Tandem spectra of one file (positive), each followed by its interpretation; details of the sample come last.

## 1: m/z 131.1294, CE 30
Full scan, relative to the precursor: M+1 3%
Dominant: 72.081 [C4H10N+]. Intermediate: 60.056 114.103 [C5H12N3+] 131.130 [precursor]. Minor: 85.048 97.076.
Annotation?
[M+H]+ of C5H14N4: Agmatine, N=C(N)NCCCCN. Class: Organonitrogen compounds. Retention time: 543 s.
Ranked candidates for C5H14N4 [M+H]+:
Agmatine, N=C(N)NCCCCN: 95%
something else: 5%

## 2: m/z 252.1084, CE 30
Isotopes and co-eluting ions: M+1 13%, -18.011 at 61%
Dominant: 216.087 [C9H14NO5+] 234.098 [C9H16NO6+]. Intermediate: 90.055 [C3H8NO2+] 97.029 [C5H5O2+] 102.055 [C4H8NO2+] 188.092 [C8H14NO4+]. Minor: 127.039 [C6H7O3+] 143.058 168.066 [C8H10NO3+] 170.082 [C8H12NO3+].
Annotation?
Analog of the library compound (O=CC(NCC(O)CO)C(O)C(O)C(O)CO); mass difference -2.0157, -H2. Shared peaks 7, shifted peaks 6. Likely C9H17NO7, observed as [M+H]+. The link is tentative. Retention time: 544 s.

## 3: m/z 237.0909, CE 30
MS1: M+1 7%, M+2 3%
Dominant: 166.054 [C5H12NO3S+] 173.093 [C7H13N2O3+]. Intermediate: 74.024 [C2H4NO2+] 130.050 [C5H8NO3+] 138.055 [C7H8NO2+] 237.091 [precursor]. Minor: 56.050 [C3H6N+] 75.027 [C3H7S+] 149.027 [C5H9O3S+] 202.054 [C8H12NO3S+].
Identity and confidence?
C8H17N2O4S+; most likely C8H16N2O4S as [M+H]+. No structure assigned. Retention time: 544 s.
Ranked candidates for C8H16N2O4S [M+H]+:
2-(2-aminopropanoylamino)-4-methylsulfinylbutanoic acid, CC(N)C(=O)NC(CCS(C)=O)C(=O)O: 28%
something else: 72%

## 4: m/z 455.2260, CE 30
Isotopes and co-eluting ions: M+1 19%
Dominant: 156.077 [C6H10N3O2+] 455.227 [precursor]. Intermediate: 70.065 [C4H8N+] 86.097 [C5H12N+] 110.072 [C5H8N3+] 342.143 [C13H20N5O6+]. Minor: 102.055 [C4H8NO2+] 171.113 [C8H15N2O2+] 249.099 [C11H13N4O3+] 267.110 [C11H15N4O4+].
Annotation?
C19H31N6O7+; most likely C19H30N6O7 as [M+H]+. No structure assigned. Retention time: 545 s.

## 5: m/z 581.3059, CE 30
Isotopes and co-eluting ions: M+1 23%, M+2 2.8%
Dominant: 110.072 [C5H8N3+] 581.307 [precursor]. Intermediate: 187.145 [C9H19N2O2+] 224.115 [C9H14N5O2+] 235.084 [C10H11N4O3+] 235.120 [C11H15N4O2+] 252.110 [C10H14N5O3+] 253.131 [C11H17N4O3+] 438.247 [C19H32N7O5+] 466.243 [C20H32N7O6+].
Which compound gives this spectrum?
C25H41N8O8+; most likely C25H40N8O8 as [M+H]+. No structure assigned. Retention time: 546 s.
Ranked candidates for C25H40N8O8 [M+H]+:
CC(C)CC(NC(=O)C(N)C(C)O)C(=O)NC(CC(N)=O)C(=O)NC(Cc1cnc[nH]1)C(=O)N1CCCC1C(=O)O (in silico): 6%
CCC(C)C(NC(=O)C(N)C(C)O)C(=O)NC(CC(N)=O)C(=O)NC(Cc1cnc[nH]1)C(=O)N1CCCC1C(=O)O (in silico): 4%
something else: 90%

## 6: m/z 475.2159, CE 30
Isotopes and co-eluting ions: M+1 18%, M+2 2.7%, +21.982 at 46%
Dominant: 143.082 [C6H11N2O2+] 187.072 [C7H11N2O4+] 200.104 [C8H14N3O3+] 258.109 [C10H16N3O5+] 329.146 [C13H21N4O6+]. Intermediate: 115.087 [C5H11N2O+] 147.077 [C5H11N2O3+] 159.077 [C6H11N2O3+] 400.184 [C16H26N5O7+] 475.217 [precursor].
Which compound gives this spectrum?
C18H31N6O9+; most likely C18H30N6O9 as [M+H]+. No structure assigned. Retention time: 548 s.

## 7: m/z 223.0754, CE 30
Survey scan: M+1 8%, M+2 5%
Dominant: 159.077 [C6H11N2O3+]. Intermediate: 56.050 [C3H6N+] 74.060 [C3H8NO+] 131.045 [C4H7N2O3+] 223.075 [precursor]. Minor: 85.040 [C3H5N2O+] 88.040 [C3H6NO2+] 113.035 [C4H5N2O2+] 140.035 [C6H6NO3+] 206.049 [C7H12NO4S+].
Identity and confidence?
C7H15N2O4S+; most likely C7H14N2O4S as [M+H]+. No structure assigned. Retention time: 548 s.
Ranked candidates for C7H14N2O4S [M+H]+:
2-[[(2S)-2-amino-4-methylsulfinylbutanoyl]amino]acetic acid, CS(=O)CCC(N)C(=O)NCC(=O)O (in silico): 17%
something else: 83%

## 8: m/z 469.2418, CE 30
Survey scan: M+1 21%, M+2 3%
Dominant: 70.065 [C4H8N+] 244.130 [C10H18N3O4+]. Intermediate: 115.087 [C5H11N2O+] 147.077 [C5H11N2O3+] 208.109 [C10H14N3O2+] 213.124 [C10H17N2O3+] 226.119 [C10H16N3O3+] 227.103 [C10H15N2O4+] 337.152 [C15H21N4O5+] 469.242 [precursor].
Best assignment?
C20H33N6O7+; most likely C20H32N6O7 as [M+H]+. No structure assigned. Retention time: 549 s.
Ranked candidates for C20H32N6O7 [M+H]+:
NC(=O)CCC(N)C(=O)N1CCCC1C(=O)N1CCCC1C(=O)NC(CCC(N)=O)C(=O)O (in silico): 22%
something else: 78%

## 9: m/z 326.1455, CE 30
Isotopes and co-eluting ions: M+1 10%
Dominant: 290.124 [C12H20NO7+]. Intermediate: 81.034 [C5H5O+] 156.077 242.103 [C11H16NO5+] 272.114 [C12H18NO6+] 308.135 [C12H22NO8+] 326.144 [precursor]. Minor: 110.072 146.082 [C6H12NO3+] 158.082 [C7H12NO3+].
Identity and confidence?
C12H24NO9+; most likely C12H23NO9 as [M+H]+. No structure assigned. Retention time: 549 s.

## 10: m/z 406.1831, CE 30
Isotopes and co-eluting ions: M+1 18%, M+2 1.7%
Dominant: 227.103 [C10H15N2O4+] 370.162 [C16H24N3O7+]. Intermediate: 116.071 [C5H10NO2+] 192.066 [C10H10NO3+] 305.114 [C15H17N2O5+] 323.125 [C15H19N2O6+] 335.125 [C16H19N2O6+] 353.135 [C16H21N2O7+] 388.172 [C16H26N3O8+] 406.183 [precursor].
What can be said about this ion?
C16H28N3O9+; most likely C16H27N3O9 as [M+H]+. No structure assigned. Retention time: 549 s.
Ranked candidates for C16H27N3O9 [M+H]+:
NC(=O)CCC(NCC(=O)C(O)C(O)C(O)CO)C(=O)N1CCCC1C(=O)O (in silico): 17%
something else: 83%

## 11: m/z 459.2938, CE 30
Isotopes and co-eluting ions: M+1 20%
Dominant: 129.103 [C6H13N2O+] 459.294 [precursor]. Intermediate: 84.081 [C5H10N+] 86.097 [C5H12N+] 200.140 [C9H18N3O2+] 260.161 [C11H22N3O4+] 270.182 [C13H24N3O3+] 295.214 [C15H27N4O2+] 313.224 [C15H29N4O3+]. Minor: 171.113 [C8H15N2O2+].
Annotation?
C20H39N6O6+; most likely C20H38N6O6 as [M+H]+. No structure assigned. Class: Polypeptides. Retention time: 550 s.
Ranked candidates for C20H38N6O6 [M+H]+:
CC(C)CC(NC(=O)C(CCCCN)NC(=O)C(C)N)C(=O)NCC(=O)NC(C)C(=O)O (in silico): 12%
something else: 88%

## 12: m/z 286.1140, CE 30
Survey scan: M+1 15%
Dominant: 93.055 [C3H9O3+] 141.019 [C6H5O4+]. Intermediate: 57.034 [C3H5O+] 75.044 [C3H7O2+] 251.077 [C9H15O8+]. Minor: 159.029 [C6H7O5+] 196.812.
Annotation?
C9H20NO9+; most likely C9H16O9 as [M+NH4]+. No structure assigned. Retention time: 551 s.

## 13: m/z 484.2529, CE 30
Dominant: 156.077 [C6H10N3O2+] 484.253 [precursor]. Intermediate: 110.072 [C5H8N3+] 173.129 [C8H17N2O2+] 201.124 [C9H17N2O3+] 258.146 [C11H20N3O4+] 284.136 [C11H18N5O4+]. Minor: 86.097 [C5H12N+] 227.115 [C9H15N4O3+] 466.241 [C20H32N7O6+].
Best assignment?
C20H34N7O7+; most likely C20H33N7O7 as [M+H]+. No structure assigned. Retention time: 551 s.

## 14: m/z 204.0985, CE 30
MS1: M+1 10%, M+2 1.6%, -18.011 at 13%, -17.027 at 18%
Dominant: 84.045 [C4H6NO+] 186.088 [C7H12N3O3+] 187.072 [C7H11N2O4+]. Intermediate: 76.039 [C2H6NO2+] 83.061 [C4H7N2+] 101.071 [C4H9N2O+]. Minor: 141.066 [C6H9N2O2+] 142.050 [C6H8NO3+] 169.061 [C7H9N2O3+].
What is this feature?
Composition C7H14N3O4+; not identified further. Retention time: 553 s.

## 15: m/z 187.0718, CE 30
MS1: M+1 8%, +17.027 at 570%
Dominant: 84.045 [C4H6NO+]. Intermediate: 76.039 [C2H6NO2+] 187.072 [precursor]. Minor: 142.050 [C6H8NO3+].
What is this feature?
Composition C7H11N2O4+; not identified further. Retention time: 553 s.

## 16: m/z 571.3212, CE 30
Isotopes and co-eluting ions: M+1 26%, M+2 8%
Dominant: 571.321 [precursor]. Intermediate: 70.065 [C4H8N+] 112.087 [C5H10N3+] 115.087 [C5H11N2O+] 229.155 [C11H21N2O3+] 343.173 [C13H23N6O5+]. Minor: 315.178 [C12H23N6O4+] 442.278 [C19H36N7O5+] 458.237 [C18H32N7O7+] 553.311 [C24H41N8O7+].
What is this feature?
C24H43N8O8+; most likely C24H42N8O8 as [M+H]+. No structure assigned. Class: Polypeptides. Retention time: 555 s.

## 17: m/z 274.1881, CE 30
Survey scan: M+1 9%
Dominant: 274.188 [precursor]. Intermediate: 60.056 70.065 [C4H8N+] 175.119 [C6H15N4O2+] 257.162 [C11H21N4O3+]. Minor: 112.087 [C5H10N3+] 157.109 [C6H13N4O+] 158.093 [C6H12N3O2+] 214.156 [C10H20N3O2+] 215.140 [C10H19N2O3+].
Which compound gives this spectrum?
C11H24N5O3+; most likely C11H23N5O3 as [M+H]+. No structure assigned. Retention time: 556 s.
Ranked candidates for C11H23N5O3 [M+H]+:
Arg-Val, CC(C)C(NC(=O)C(N)CCCNC(=N)N)C(=O)O: 20%
something else: 80%

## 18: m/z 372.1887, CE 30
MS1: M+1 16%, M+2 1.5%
Dominant: 70.065 [C4H8N+] 147.077 [C5H11N2O3+] 208.109 [C10H14N3O2+] 354.178 [C15H24N5O5+]. Intermediate: 84.045 [C4H6NO+] 116.071 [C5H10NO2+] 130.050 [C5H8NO3+] 180.113 [C9H14N3O+] 181.098 [C9H13N2O2+] 209.093 [C10H13N2O3+].
What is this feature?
C15H26N5O6+; most likely C15H25N5O6 as [M+H]+. No structure assigned. Retention time: 557 s.
Ranked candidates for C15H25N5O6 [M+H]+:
Gln-Gln-Pro, NC(=O)CCC(N)C(=O)NC(CCC(N)=O)C(=O)N1CCCC1C(=O)O: 14%
Gln-Pro-Gln, NC(=O)CCC(N)C(=O)N1CCCC1C(=O)NC(CCC(N)=O)C(=O)O: 4%
something else: 82%

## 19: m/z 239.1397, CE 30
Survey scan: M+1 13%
Dominant: 84.081 [C5H10N+] 110.060 [C6H8NO+] 130.087 [C6H12NO2+]. Intermediate: 239.140 [precursor].
Annotation?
C12H19N2O3+; most likely C12H18N2O3 as [M+H]+. No structure assigned. Retention time: 557 s.
Ranked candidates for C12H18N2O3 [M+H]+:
2-amino-6-(2-methyl-4-oxopyridin-1-yl)hexanoic acid, Cc1cc(=O)ccn1CCCCC(N)C(=O)O: 16%
NC(CCCCNc1ccc(O)cc1)C(=O)O (in silico): 3%
something else: 81%

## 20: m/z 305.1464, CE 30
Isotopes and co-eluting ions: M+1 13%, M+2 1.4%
Dominant: 90.055 [C3H8NO2+] 287.136 [C11H19N4O5+]. Intermediate: 83.061 [C4H7N2+] 84.045 [C4H6NO+] 126.055 [C6H8NO2+] 170.093 [C7H12N3O2+] 171.077 [C7H11N2O3+] 177.087 [C6H13N2O4+] 198.088 [C8H12N3O3+] 199.072 [C8H11N2O4+].
Identity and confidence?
C11H21N4O6+; most likely C11H20N4O6 as [M+H]+. No structure assigned. Retention time: 558 s.
Ranked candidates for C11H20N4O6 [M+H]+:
Gln-Ser-Ala, CC(NC(=O)C(CO)NC(=O)C(N)CCC(N)=O)C(=O)O: 44%
something else: 56%

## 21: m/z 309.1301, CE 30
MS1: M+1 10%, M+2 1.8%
Dominant: 130.050 [C5H8NO3+] 208.061 [C10H10NO4+] 225.088 [C10H13N2O4+] 273.109 [C11H17N2O6+]. Intermediate: 81.034 [C5H5O+] 97.029 [C5H5O2+] 238.072 [C11H12NO5+] 256.082 [C11H14NO6+] 291.120 [C11H19N2O7+] 309.130 [precursor].
What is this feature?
C11H21N2O8+; most likely C11H20N2O8 as [M+H]+. No structure assigned. Retention time: 558 s.
Ranked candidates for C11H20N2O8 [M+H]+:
NC(=O)CCC(NCC(=O)C(O)C(O)C(O)CO)C(=O)O: 45%
NC(=O)CCC(NC(C=O)C(O)C(O)C(O)CO)C(=O)O (in silico): 3%
something else: 52%

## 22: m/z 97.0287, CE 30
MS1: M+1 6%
Dominant: 97.029 [precursor]. Intermediate: 69.034 [C4H5O+] 71.013 [C3H3O2+]. Minor: 53.003 [C3HO+].
What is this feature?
Composition C5H5O2+; not identified further. Retention time: 559 s.

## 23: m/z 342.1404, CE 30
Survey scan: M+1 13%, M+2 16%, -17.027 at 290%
Dominant: 85.029 [C4H5O2+] 127.039 [C6H7O3+] 145.050 [C6H9O4+]. Intermediate: 69.034 [C4H5O+] 97.029 [C5H5O2+] 110.072 162.077 [C6H12NO4+] 163.060 [C6H11O5+] 209.140 237.135.
Identity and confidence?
Composition C12H24NO10+; not identified further. Retention time: 559 s.

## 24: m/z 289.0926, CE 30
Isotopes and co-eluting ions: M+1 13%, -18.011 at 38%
Dominant: 127.039 [C6H7O3+]. Intermediate: 69.034 [C4H5O+] 81.034 [C5H5O+] 85.029 [C4H5O2+] 97.029 [C5H5O2+] 99.044 [C5H7O2+] 109.029 [C6H5O2+] 223.061 [C11H11O5+] 289.093 [precursor]. Minor: 253.071 [C12H13O6+].
What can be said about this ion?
Composition C12H17O8+; not identified further. Retention time: 560 s.

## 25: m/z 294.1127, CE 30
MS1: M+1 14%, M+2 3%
Dominant: 213.088 [C9H13N2O4+] 276.102 [C10H18N3O4S+] 277.086 [C10H17N2O5S+]. Intermediate: 84.045 [C4H6NO+] 166.054 [C5H12NO3S+] 167.082 [C8H11N2O2+] 195.077 [C9H11N2O3+] 212.104 [C9H14N3O3+] 259.076 [C10H15N2O4S+] 294.113 [precursor].
Annotation?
C10H20N3O5S+; most likely C10H19N3O5S as [M+H]+. No structure assigned. Retention time: 561 s.
Ranked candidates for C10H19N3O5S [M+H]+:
CS(=O)CCC(NC(=O)C(N)CCC(N)=O)C(=O)O: 18%
something else: 82%

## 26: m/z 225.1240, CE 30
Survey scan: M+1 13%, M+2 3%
Dominant: 84.081 [C5H10N+] 130.087 [C6H12NO2+] 225.124 [precursor]. Intermediate: 96.045 [C5H6NO+]. Minor: 208.061.
Identity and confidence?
Composition C11H17N2O3+; not identified further. Retention time: 562 s.
Ranked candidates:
2-amino-6-(3-hydroxypyridin-1-ium-1-yl)hexanoic acid, NC(CCCC[n+]1cccc(O)c1)C(=O)O as [M]+: 30%
NC(CCCCn1ccc(=O)cc1)C(=O)O as [M+H]+ (in silico): 4%
something else: 66%

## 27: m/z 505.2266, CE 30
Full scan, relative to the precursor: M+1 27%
Dominant: 331.126 [C12H19N4O7+]. Intermediate: 72.081 [C4H10N+] 74.060 [C3H8NO+] 89.107 [C4H13N2+] 187.108 [C8H15N2O3+] 216.098 [C8H14N3O4+] 314.099 [C12H16N3O7+] 385.173 [C16H25N4O7+] 402.199 [C16H28N5O7+] 430.194 [C17H28N5O8+].
Which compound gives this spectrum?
C19H33N6O10+; most likely C19H32N6O10 as [M+H]+. No structure assigned. Retention time: 563 s.
Ranked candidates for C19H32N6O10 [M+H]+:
CC(C)C(NC(=O)C(CC(=O)O)NC(=O)C(CC(N)=O)NC(=O)C(N)C(C)O)C(=O)NCC(=O)O (in silico): 20%
something else: 80%

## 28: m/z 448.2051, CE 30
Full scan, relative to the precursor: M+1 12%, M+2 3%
Dominant: 187.108 [C8H15N2O3+] 216.099 [C8H14N3O4+] 217.083 [C8H13N2O5+]. Intermediate: 72.081 [C4H10N+] 87.056 [C3H7N2O+] 130.050 [C5H8NO3+] 215.103 [C9H15N2O4+] 234.109 [C8H16N3O5+] 274.108 [C15H16NO4+] 430.197.
Identity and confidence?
C17H30N5O9+; most likely C17H29N5O9 as [M+H]+. No structure assigned. Retention time: 563 s.
Ranked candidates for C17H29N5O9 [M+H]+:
CC(C)C(NC(=O)C(N)CC(=O)O)C(=O)NC(CC(N)=O)C(=O)NC(C(=O)O)C(C)O (in silico): 18%
something else: 82%

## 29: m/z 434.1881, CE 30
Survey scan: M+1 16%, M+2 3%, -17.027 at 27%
Dominant: 91.039 [C3H7O3+] 93.055 [C3H9O3+] 163.061 [C6H11O5+]. Intermediate: 61.029 [C2H5O2+] 75.044 [C3H7O2+] 85.029 [C4H5O2+] 97.029 [C5H5O2+] 127.039 [C6H7O3+] 145.050 [C6H9O4+] 255.108 [C9H19O8+].
What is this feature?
C15H32NO13+; most likely C15H28O13 as [M+NH4]+. No structure assigned. Class: Glycerolipids. Retention time: 563 s.
Ranked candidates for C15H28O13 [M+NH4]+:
OCC(O)COC1OC(COC2OC(CO)C(O)C(O)C2O)C(O)C(O)C1O: 9%
OCC1OC(OCC(O)COC2OC(CO)C(O)C(O)C2O)C(O)C(O)C1O: 5%
2-(D-glucopyranosyloxy)-3-hydroxypropyl D-galactopyranoside, OCC(COC1OC(CO)C(O)C(O)C1O)OC1OC(CO)C(O)C(O)C1O: 4%
something else: 82%

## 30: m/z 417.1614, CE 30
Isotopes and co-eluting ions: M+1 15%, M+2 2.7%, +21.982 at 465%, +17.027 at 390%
Dominant: 85.029 [C4H5O2+] 91.039 [C3H7O3+] 93.055 [C3H9O3+] 145.050 [C6H9O4+] 163.061 [C6H11O5+]. Intermediate: 57.034 [C3H5O+] 61.029 [C2H5O2+] 75.044 [C3H7O2+] 97.029 [C5H5O2+] 127.039 [C6H7O3+].
Annotation?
C15H29O13+; most likely C15H28O13 as [M+H]+. No structure assigned. Retention time: 564 s.

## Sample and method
Organism: Homo sapiens
Mass spectrometer: Thermo Q Exactive Plus Orbitrap
Run details: time: time point 13; method: HILIC, positive mode; material: jejunum lumen supernatant; factor: Time point 13
Dataset: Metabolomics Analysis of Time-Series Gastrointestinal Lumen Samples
